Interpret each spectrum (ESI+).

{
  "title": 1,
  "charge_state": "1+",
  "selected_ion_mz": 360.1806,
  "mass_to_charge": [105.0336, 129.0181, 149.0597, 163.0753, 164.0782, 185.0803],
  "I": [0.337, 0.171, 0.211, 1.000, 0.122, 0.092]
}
C20H26NO5+; most likely C20H22O5 as [M+NH4]+. No structure assigned. Likely class: Benzene and substituted derivatives. Elutes at 525 s.
Annotated peaks: 185.0803: C9H13O4+ | 163.0753: C10H11O2+ | 149.0597: C9H9O2+ | 129.0181: C5H5O4+ | 105.0336: C7H5O+
Possible structures for C20H22O5 [M+NH4]+ (probability): Di(propylene glycol) dibenzoate, CC(COCC(C)OC(=O)c1ccccc1)OC(=O)c1ccccc1, p=0.30 | 2-(2-benzoyloxypropoxy)propyl benzoate, CC(COC(=O)c1ccccc1)OCC(C)OC(=O)c1ccccc1, p=0.14 | 3-(3-benzoyloxypropoxy)propyl benzoate, O=C(OCCCOCCCOC(=O)c1ccccc1)c1ccccc1, p=0.08 | 2-(1-benzoyloxypropan-2-yloxy)propyl benzoate, CC(COC(=O)c1ccccc1)OC(C)COC(=O)c1ccccc1, p=0.07 | something else, p=0.41

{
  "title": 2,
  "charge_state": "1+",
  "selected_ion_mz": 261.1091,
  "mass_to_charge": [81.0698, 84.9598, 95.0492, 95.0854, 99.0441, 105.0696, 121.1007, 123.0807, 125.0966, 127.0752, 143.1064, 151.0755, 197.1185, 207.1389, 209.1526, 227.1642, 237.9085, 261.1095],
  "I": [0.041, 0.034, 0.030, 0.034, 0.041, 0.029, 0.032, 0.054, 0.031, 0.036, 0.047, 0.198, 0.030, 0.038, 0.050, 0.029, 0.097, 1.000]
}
C13H18NaO4+; most likely C13H18O4 as [M+Na]+. No structure assigned. Likely class: Benzene and substituted derivatives. This ion alone may not settle the call. Elutes at 529 s.
Annotated peaks: 261.1095: C13H18NaO4+ (precursor) | 197.1185: C11H17O3+ | 151.0755: C9H11O2+ | 143.1064: C8H15O2+ | 127.0752: C7H11O2+ | 105.0696: C8H9+ | 99.0441: C5H7O2+ | 95.0854: C7H11+ | 95.0492: C6H7O+ | 81.0698: C6H9+

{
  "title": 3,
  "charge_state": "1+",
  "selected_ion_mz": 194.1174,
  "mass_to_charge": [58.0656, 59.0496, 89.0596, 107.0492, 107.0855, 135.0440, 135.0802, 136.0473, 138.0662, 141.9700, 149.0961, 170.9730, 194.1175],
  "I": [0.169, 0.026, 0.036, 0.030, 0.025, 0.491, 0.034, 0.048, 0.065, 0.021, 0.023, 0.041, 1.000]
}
The ion is C11H16NO2+. Elutes at 523 s.
Annotated peaks: 194.1175: C11H16NO2+ (precursor) | 135.0440: C8H7O2+ | 107.0855: C8H11+ | 107.0492: C7H7O+ | 59.0496: C3H7O+ | 58.0656: C3H8N+
Possible structures for C11H16NO2 [M]+ (probability): (4-carboxyphenyl)methyl-trimethylazanium, C[N+](C)(C)Cc1ccc(C(=O)O)cc1, p=0.30 | something else, p=0.70

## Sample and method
Sample origin: Homo sapiens
Acquired on: Q Exactive
Study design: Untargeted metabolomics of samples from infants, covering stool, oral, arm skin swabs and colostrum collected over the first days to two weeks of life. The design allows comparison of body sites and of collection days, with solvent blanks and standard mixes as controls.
Material: oral cavity swab
Extract: ethanol-water (9:1)
Time: day 3
Method: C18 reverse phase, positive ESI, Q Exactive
Tags: SEED, untargeted metabolomics, fecal
